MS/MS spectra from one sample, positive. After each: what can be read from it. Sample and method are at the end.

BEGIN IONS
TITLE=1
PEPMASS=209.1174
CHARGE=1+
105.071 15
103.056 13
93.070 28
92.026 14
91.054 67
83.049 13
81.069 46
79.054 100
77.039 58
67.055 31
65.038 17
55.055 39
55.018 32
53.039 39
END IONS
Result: The ion is C12H17O3+. RT = 3.9 min.
Peak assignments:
  105.071 C8H9+
  93.070 C7H9+
  91.054 C7H7+
  83.049 C5H7O+
  81.069 C6H9+
  79.054 C6H7+
  77.039 C6H5+
  67.055 C5H7+
  65.038 C5H5+
  55.055 C4H7+
  55.018 C3H3O+
  53.039 C4H5+

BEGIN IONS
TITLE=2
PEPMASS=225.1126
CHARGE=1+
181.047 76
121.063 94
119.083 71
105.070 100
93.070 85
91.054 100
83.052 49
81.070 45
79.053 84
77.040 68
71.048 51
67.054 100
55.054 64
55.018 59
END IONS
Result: Best ion formula, uncertain: C12H17O4+. RT = 3.9 min.
Peak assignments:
  181.047 C9H9O4+ (C3H8 lost)
  121.063 C8H9O+
  105.070 C8H9+
  93.070 C7H9+
  91.054 C7H7+
  81.070 C6H9+
  79.053 C6H7+
  77.040 C6H5+
  71.048 C4H7O+
  67.054 C5H7+
  55.054 C4H7+
  55.018 C3H3O+

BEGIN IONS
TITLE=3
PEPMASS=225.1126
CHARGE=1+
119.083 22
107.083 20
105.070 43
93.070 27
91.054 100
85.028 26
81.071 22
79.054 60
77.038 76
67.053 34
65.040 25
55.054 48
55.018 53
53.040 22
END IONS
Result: Likely formula C12H16O4 ([M+H]+, ion C12H17O4+). RT = 3.9 min.
Peak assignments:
  105.070 C8H9+
  93.070 C7H9+
  91.054 C7H7+
  85.028 C4H5O2+
  81.071 C6H9+
  79.054 C6H7+
  77.038 C6H5+
  67.053 C5H7+
  55.054 C4H7+
  55.018 C3H3O+

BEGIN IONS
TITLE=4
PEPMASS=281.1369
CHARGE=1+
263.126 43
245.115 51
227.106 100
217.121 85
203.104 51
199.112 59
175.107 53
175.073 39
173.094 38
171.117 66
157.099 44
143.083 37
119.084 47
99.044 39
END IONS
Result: Likely formula C15H20O5 ([M+H]+, ion C15H21O5+). RT = 4.0 min.
Peak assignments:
  263.126 C15H19O4+ (H2O lost)
  245.115 C15H17O3+ (2 H2O lost)
  227.106 C15H15O2+ (3 H2O lost)
  217.121 C14H17O2+ (CH2O2 + H2O lost)
  203.104 C13H15O2+ (C2H6O3 lost)
  199.112 C14H15O+ (CH6O4 lost)
  173.094 C12H13O+
  171.117 C13H15+
  157.099 C12H13+
  119.084 C9H11+
  99.044 C5H7O2+

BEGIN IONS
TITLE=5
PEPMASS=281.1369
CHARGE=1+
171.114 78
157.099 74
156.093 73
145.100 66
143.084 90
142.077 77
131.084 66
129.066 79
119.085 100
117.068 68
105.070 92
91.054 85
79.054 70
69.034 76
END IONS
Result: Likely formula C15H20O5 ([M+H]+, ion C15H21O5+). RT = 4.0 min.
Peak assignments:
  157.099 C12H13+
  143.084 C11H11+
  119.085 C9H11+
  117.068 C9H9+
  105.070 C8H9+
  91.054 C7H7+
  79.054 C6H7+
  69.034 C4H5O+
Chance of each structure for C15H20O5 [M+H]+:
  CC1=C2CCC(C)C3CCC4(C)OOC23C(OC1=O)O4 14%
  other 86%

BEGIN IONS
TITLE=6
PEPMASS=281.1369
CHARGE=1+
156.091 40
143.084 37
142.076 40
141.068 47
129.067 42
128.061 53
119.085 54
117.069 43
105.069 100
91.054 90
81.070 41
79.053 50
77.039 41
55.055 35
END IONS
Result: Likely formula C15H20O5 ([M+H]+, ion C15H21O5+). Class: Prenol lipids. RT = 4.0 min.
Peak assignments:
  143.084 C11H11+
  119.085 C9H11+
  117.069 C9H9+
  105.069 C8H9+
  91.054 C7H7+
  81.070 C6H9+
  79.053 C6H7+
  77.039 C6H5+
  55.055 C4H7+
Chance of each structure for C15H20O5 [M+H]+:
  Artemisitene, C=C1C(=O)OC2OC3(C)CCC4C(C)CCC1C24OO3 25%
  other 75%

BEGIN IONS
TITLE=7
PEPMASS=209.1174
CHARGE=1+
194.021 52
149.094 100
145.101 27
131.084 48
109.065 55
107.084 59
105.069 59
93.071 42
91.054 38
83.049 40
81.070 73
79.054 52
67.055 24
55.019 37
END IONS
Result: The ion is C12H17O3+. RT = 4.0 min.
Peak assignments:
  149.094 C10H13O+ (C2H4O2 lost)
  109.065 C7H9O+
  107.084 C8H11+
  105.069 C8H9+
  91.054 C7H7+
  83.049 C5H7O+
  81.070 C6H9+
  79.054 C6H7+
  67.055 C5H7+
  55.019 C3H3O+

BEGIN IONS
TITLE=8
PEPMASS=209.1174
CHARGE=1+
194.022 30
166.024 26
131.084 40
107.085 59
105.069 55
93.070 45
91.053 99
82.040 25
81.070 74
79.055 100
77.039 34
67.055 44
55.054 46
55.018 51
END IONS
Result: The ion is C12H17O3+. RT = 4.0 min.
Peak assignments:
  107.085 C8H11+
  105.069 C8H9+
  93.070 C7H9+
  91.053 C7H7+
  81.070 C6H9+
  79.055 C6H7+
  77.039 C6H5+
  67.055 C5H7+
  55.054 C4H7+
  55.018 C3H3O+

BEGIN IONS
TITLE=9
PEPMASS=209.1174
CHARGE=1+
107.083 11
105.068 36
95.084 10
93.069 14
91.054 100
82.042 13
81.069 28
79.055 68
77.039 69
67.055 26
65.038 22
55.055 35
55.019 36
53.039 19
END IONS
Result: The ion is C12H17O3+. RT = 4.0 min.
Peak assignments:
  105.068 C8H9+
  95.084 C7H11+
  93.069 C7H9+
  91.054 C7H7+
  81.069 C6H9+
  79.055 C6H7+
  77.039 C6H5+
  67.055 C5H7+
  65.038 C5H5+
  55.055 C4H7+
  55.019 C3H3O+
  53.039 C4H5+

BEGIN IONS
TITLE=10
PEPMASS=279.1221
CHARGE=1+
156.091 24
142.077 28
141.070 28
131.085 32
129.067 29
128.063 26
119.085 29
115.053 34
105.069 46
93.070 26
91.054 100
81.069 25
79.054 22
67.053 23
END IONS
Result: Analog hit: 3-methylidene-4-[(E)-3-methyl-4-(4-methyl-5-oxooxolan-2-yl)but-2-enyl]oxolan-2-one | C=C1C(=O)OCC1CC=C(C)CC1CC(C)C(=O)O1 | [M+H]+ | delta +13.9793 | +O -H2. 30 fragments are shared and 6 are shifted. Formula C15H18O5, [M+H]+. Probably CH2 oxidized to a carbonyl; the site is not known. The link is tentative. RT = 4.0 min.
Peak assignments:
  141.070 C11H9+
  119.085 C9H11+
  115.053 C9H7+
  105.069 C8H9+
  93.070 C7H9+
  91.054 C7H7+
  81.069 C6H9+
  79.054 C6H7+
  67.053 C5H7+

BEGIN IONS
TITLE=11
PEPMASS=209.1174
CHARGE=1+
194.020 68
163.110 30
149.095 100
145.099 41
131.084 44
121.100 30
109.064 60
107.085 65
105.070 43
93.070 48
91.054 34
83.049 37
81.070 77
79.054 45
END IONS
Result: The ion is C12H17O3+. RT = 4.1 min.
Peak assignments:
  163.110 C11H15O+ (CH2O2 lost)
  149.095 C10H13O+ (C2H4O2 lost)
  109.064 C7H9O+
  107.085 C8H11+
  105.070 C8H9+
  93.070 C7H9+
  91.054 C7H7+
  83.049 C5H7O+
  81.070 C6H9+
  79.054 C6H7+

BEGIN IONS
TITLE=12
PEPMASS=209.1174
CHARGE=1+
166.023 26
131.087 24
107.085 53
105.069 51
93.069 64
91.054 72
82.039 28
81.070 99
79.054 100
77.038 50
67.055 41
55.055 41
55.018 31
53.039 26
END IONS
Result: The ion is C12H17O3+. RT = 4.1 min.
Peak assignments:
  107.085 C8H11+
  105.069 C8H9+
  93.069 C7H9+
  91.054 C7H7+
  81.070 C6H9+
  79.054 C6H7+
  77.038 C6H5+
  67.055 C5H7+
  55.055 C4H7+
  55.018 C3H3O+
  53.039 C4H5+

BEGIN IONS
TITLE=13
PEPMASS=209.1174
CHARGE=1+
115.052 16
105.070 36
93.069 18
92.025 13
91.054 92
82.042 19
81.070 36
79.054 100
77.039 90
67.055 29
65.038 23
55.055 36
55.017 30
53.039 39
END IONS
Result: The ion is C12H17O3+. RT = 4.1 min.
Peak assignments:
  115.052 C9H7+ (C3H10O3 lost)
  105.070 C8H9+
  93.069 C7H9+
  91.054 C7H7+
  81.070 C6H9+
  79.054 C6H7+
  77.039 C6H5+
  67.055 C5H7+
  65.038 C5H5+
  55.055 C4H7+
  55.017 C3H3O+
  53.039 C4H5+

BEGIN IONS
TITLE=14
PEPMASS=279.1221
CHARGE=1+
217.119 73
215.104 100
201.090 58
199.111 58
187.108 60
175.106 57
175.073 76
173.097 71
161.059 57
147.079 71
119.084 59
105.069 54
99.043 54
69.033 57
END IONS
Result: The ion is C15H19O5+. RT = 4.1 min.
Peak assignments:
  217.119 C14H17O2+ (CH2O3 lost)
  215.104 C14H15O2+ (CH2O2 + H2O lost)
  201.090 C13H13O2+ (C2H6O3 lost)
  199.111 C14H15O+ (CH4O4 lost)
  173.097 C12H13O+
  161.059 C10H9O2+
  147.079 C10H11O+
  119.084 C9H11+
  105.069 C8H9+
  99.043 C5H7O2+
  69.033 C4H5O+

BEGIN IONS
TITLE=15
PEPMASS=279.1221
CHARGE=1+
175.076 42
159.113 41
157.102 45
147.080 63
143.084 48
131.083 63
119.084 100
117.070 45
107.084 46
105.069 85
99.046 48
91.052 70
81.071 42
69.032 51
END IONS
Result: Likely formula C15H18O5 ([M+H]+, ion C15H19O5+). RT = 4.1 min.
Peak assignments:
  175.076 C11H11O2+
  147.080 C10H11O+
  143.084 C11H11+
  119.084 C9H11+
  117.070 C9H9+
  107.084 C8H11+
  105.069 C8H9+
  91.052 C7H7+
  81.071 C6H9+
  69.032 C4H5O+

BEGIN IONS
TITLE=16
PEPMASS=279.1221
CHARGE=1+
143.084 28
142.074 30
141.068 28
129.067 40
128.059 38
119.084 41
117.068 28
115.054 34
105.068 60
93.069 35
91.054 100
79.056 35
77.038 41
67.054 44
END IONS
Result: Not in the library, but it fragments like 3-methylidene-4-[(E)-3-methyl-4-(4-methyl-5-oxooxolan-2-yl)but-2-enyl]oxolan-2-one (C=C1C(=O)OCC1CC=C(C)CC1CC(C)C(=O)O1) offset by +13.9793 = +O -H2. 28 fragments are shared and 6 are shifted. So [M+H]+ of C15H18O5. Suggests CH2 oxidized to a carbonyl. The formula is firmer than the structure. RT = 4.1 min.
Peak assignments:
  143.084 C11H11+
  141.068 C11H9+
  119.084 C9H11+
  117.068 C9H9+
  115.054 C9H7+
  105.068 C8H9+
  93.069 C7H9+
  91.054 C7H7+
  77.038 C6H5+
  67.054 C5H7+

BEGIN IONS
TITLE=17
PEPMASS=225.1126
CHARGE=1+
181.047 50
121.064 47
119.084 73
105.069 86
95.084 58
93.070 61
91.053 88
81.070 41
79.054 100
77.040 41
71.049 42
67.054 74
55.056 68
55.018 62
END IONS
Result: Best ion formula, uncertain: C12H17O4+. RT = 4.1 min.
Peak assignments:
  121.064 C8H9O+
  119.084 C9H11+
  105.069 C8H9+
  95.084 C7H11+
  93.070 C7H9+
  91.053 C7H7+
  81.070 C6H9+
  79.054 C6H7+
  71.049 C4H7O+
  67.054 C5H7+
  55.018 C3H3O+

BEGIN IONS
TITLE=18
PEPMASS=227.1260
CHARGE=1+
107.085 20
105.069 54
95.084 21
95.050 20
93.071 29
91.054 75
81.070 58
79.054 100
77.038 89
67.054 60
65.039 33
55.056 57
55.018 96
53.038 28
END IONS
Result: Likely formula C12H18O4 ([M+H]+, ion C12H19O4+). RT = 4.2 min.
Peak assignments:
  107.085 C8H11+
  105.069 C8H9+
  95.084 C7H11+
  95.050 C6H7O+
  91.054 C7H7+
  81.070 C6H9+
  79.054 C6H7+
  77.038 C6H5+
  67.054 C5H7+
  65.039 C5H5+
  55.018 C3H3O+
  53.038 C4H5+

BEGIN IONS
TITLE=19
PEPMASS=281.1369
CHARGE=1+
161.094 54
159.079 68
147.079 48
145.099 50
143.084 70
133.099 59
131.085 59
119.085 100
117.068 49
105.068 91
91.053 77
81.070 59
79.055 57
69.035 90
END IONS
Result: Likely formula C15H20O5 ([M+H]+, ion C15H21O5+). RT = 4.2 min.
Peak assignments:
  161.094 C11H13O+
  159.079 C11H11O+
  147.079 C10H11O+
  143.084 C11H11+
  119.085 C9H11+
  117.068 C9H9+
  105.068 C8H9+
  91.053 C7H7+
  81.070 C6H9+
  79.055 C6H7+

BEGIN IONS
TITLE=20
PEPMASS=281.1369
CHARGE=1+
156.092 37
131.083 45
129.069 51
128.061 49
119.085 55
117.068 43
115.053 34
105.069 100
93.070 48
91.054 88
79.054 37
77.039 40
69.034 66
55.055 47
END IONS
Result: Likely formula C15H20O5 ([M+H]+, ion C15H21O5+). RT = 4.2 min.
Peak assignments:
  119.085 C9H11+
  117.068 C9H9+
  115.053 C9H7+
  105.069 C8H9+
  93.070 C7H9+
  91.054 C7H7+
  79.054 C6H7+
  77.039 C6H5+
  69.034 C4H5O+
  55.055 C4H7+

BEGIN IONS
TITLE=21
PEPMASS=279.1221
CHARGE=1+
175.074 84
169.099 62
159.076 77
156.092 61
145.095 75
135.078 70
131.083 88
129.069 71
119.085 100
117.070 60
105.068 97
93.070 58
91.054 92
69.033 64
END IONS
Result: Likely formula C15H18O5 ([M+H]+, ion C15H19O5+). RT = 4.2 min.
Peak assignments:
  175.074 C11H11O2+
  169.099 C13H13+
  119.085 C9H11+
  117.070 C9H9+
  105.068 C8H9+
  93.070 C7H9+
  91.054 C7H7+
  69.033 C4H5O+

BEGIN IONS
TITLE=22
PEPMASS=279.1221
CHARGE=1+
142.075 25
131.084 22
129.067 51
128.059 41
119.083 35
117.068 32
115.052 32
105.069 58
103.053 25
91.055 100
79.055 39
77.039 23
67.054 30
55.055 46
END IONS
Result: Likely formula C15H18O5 ([M+H]+, ion C15H19O5+). RT = 4.2 min.
Peak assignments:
  117.068 C9H9+
  105.069 C8H9+
  103.053 C8H7+
  91.055 C7H7+
  79.055 C6H7+
  77.039 C6H5+
  67.054 C5H7+
  55.055 C4H7+

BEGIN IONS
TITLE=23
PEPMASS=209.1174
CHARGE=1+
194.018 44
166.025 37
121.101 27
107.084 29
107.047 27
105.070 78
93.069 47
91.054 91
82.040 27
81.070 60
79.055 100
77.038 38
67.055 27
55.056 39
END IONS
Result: The ion is C12H17O3+. RT = 4.2 min.
Peak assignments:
  107.084 C8H11+
  107.047 C7H7O+
  105.070 C8H9+
  93.069 C7H9+
  91.054 C7H7+
  81.070 C6H9+
  79.055 C6H7+
  77.038 C6H5+
  67.055 C5H7+

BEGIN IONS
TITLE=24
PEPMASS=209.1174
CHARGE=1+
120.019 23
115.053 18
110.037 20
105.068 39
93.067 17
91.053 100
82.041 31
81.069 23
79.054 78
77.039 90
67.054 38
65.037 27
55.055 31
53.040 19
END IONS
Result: The ion is C12H17O3+. RT = 4.2 min.
Peak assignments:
  115.053 C9H7+ (C3H10O3 lost)
  105.068 C8H9+
  91.053 C7H7+
  81.069 C6H9+
  79.054 C6H7+
  77.039 C6H5+
  67.054 C5H7+
  65.037 C5H5+
  55.055 C4H7+
  53.040 C4H5+

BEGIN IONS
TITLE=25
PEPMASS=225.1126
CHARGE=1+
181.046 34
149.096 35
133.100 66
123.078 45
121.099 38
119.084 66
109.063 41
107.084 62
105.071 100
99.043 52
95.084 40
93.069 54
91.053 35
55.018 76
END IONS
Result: Best ion formula, uncertain: C12H17O4+. RT = 4.2 min.
Peak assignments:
  149.096 C10H13O+ (C2H4O3 lost)
  119.084 C9H11+
  109.063 C7H9O+
  107.084 C8H11+
  105.071 C8H9+
  99.043 C5H7O2+
  95.084 C7H11+
  93.069 C7H9+
  91.053 C7H7+
  55.018 C3H3O+

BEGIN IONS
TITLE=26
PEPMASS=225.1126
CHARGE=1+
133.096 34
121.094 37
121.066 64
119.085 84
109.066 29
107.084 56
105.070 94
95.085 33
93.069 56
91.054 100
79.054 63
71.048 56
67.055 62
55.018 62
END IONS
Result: Best ion formula, uncertain: C12H17O4+. RT = 4.2 min.
Peak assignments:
  121.066 C8H9O+
  119.085 C9H11+
  109.066 C7H9O+
  107.084 C8H11+
  105.070 C8H9+
  95.085 C7H11+
  93.069 C7H9+
  91.054 C7H7+
  79.054 C6H7+
  71.048 C4H7O+
  67.055 C5H7+
  55.018 C3H3O+

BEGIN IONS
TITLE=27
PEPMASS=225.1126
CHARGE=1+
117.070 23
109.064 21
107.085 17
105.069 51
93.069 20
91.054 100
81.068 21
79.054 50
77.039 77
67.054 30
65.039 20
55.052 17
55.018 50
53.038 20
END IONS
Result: Likely formula C12H16O4 ([M+H]+, ion C12H17O4+). RT = 4.2 min.
Peak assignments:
  117.070 C9H9+
  109.064 C7H9O+
  107.085 C8H11+
  105.069 C8H9+
  93.069 C7H9+
  91.054 C7H7+
  79.054 C6H7+
  77.039 C6H5+
  67.054 C5H7+
  65.039 C5H5+
  55.052 C4H7+
  55.018 C3H3O+
  53.038 C4H5+

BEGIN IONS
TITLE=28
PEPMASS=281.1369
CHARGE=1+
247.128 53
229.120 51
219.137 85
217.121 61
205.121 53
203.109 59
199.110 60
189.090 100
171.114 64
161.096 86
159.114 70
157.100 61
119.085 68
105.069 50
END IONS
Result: The ion is C15H21O5+. RT = 4.3 min.
Peak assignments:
  219.137 C14H19O2+ (CH2O3 lost)
  217.121 C14H17O2+ (CH2O2 + H2O lost)
  205.121 C13H17O2+ (C2H4O3 lost)
  199.110 C14H15O+ (CH6O4 lost)
  189.090 C12H13O2+ (C3H8O3 lost)
  161.096 C11H13O+
  157.100 C12H13+
  119.085 C9H11+
  105.069 C8H9+

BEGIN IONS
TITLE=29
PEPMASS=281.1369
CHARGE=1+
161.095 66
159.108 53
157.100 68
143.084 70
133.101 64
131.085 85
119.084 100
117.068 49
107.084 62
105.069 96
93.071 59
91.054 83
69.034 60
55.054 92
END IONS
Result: Likely formula C15H20O5 ([M+H]+, ion C15H21O5+). RT = 4.3 min.
Peak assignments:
  161.095 C11H13O+
  157.100 C12H13+
  143.084 C11H11+
  119.084 C9H11+
  117.068 C9H9+
  107.084 C8H11+
  105.069 C8H9+
  93.071 C7H9+
  91.054 C7H7+
  69.034 C4H5O+
  55.054 C4H7+
Chance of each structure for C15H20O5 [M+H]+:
  CC1=C2CCC(C)C3CCC4(C)OOC23C(OC1=O)O4 14%
  other 86%

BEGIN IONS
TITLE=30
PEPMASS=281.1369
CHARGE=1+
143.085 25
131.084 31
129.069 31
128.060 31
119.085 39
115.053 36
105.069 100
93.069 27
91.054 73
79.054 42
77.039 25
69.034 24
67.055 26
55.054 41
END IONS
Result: Likely formula C15H20O5 ([M+H]+, ion C15H21O5+). Class: Prenol lipids. RT = 4.3 min.
Peak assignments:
  143.085 C11H11+
  119.085 C9H11+
  115.053 C9H7+
  105.069 C8H9+
  93.069 C7H9+
  91.054 C7H7+
  79.054 C6H7+
  77.039 C6H5+
  69.034 C4H5O+
  67.055 C5H7+
  55.054 C4H7+
Chance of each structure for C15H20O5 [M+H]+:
  Artemisitene, C=C1C(=O)OC2OC3(C)CCC4C(C)CCC1C24OO3 25%
  other 75%

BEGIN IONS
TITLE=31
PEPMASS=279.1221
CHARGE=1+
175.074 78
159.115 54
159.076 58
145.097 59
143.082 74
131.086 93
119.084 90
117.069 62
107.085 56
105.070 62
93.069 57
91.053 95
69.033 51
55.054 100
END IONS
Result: Likely formula C15H18O5 ([M+H]+, ion C15H19O5+). RT = 4.3 min.
Peak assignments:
  175.074 C11H11O2+
  159.115 C12H15+
  119.084 C9H11+
  117.069 C9H9+
  107.085 C8H11+
  105.070 C8H9+
  93.069 C7H9+
  91.053 C7H7+
  69.033 C4H5O+
  55.054 C4H7+

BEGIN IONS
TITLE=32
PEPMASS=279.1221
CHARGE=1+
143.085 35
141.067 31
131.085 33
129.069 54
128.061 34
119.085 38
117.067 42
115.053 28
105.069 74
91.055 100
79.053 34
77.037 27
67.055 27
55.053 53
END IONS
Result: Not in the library, but it fragments like 3-methylidene-4-[(E)-3-methyl-4-(4-methyl-5-oxooxolan-2-yl)but-2-enyl]oxolan-2-one (C=C1C(=O)OCC1CC=C(C)CC1CC(C)C(=O)O1) offset by +13.9793 = +O -H2. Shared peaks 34, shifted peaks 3. Ion C15H19O5+, neutral C15H18O5. Suggests CH2 oxidized to a carbonyl. The formula is firmer than the structure. RT = 4.3 min.
Peak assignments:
  143.085 C11H11+
  119.085 C9H11+
  115.053 C9H7+
  105.069 C8H9+
  91.055 C7H7+
  79.053 C6H7+
  77.037 C6H5+
  67.055 C5H7+
  55.053 C4H7+

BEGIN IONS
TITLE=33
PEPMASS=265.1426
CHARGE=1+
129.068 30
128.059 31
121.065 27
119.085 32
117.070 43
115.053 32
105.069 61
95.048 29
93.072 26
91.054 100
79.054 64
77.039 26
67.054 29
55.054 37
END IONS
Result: The ion is C15H21O4+. Class: Prenol lipids. RT = 4.4 min.
Peak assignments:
  121.065 C8H9O+
  119.085 C9H11+
  117.070 C9H9+
  115.053 C9H7+
  105.069 C8H9+
  95.048 C6H7O+
  91.054 C7H7+
  79.054 C6H7+
  77.039 C6H5+
  67.054 C5H7+
  55.054 C4H7+

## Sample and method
Source: Sarcandra hainanensis
Instrument: 6520B Q-TOF LC/MS
Preparation in this study: Plant extract analysed by UPLC-MS/MS on an Agilent 6520B Q-TOF in positive mode, with separate acquisitions for precursor ranges 200-400, 400-600 and 600-1000.
Material: plant extract
Title: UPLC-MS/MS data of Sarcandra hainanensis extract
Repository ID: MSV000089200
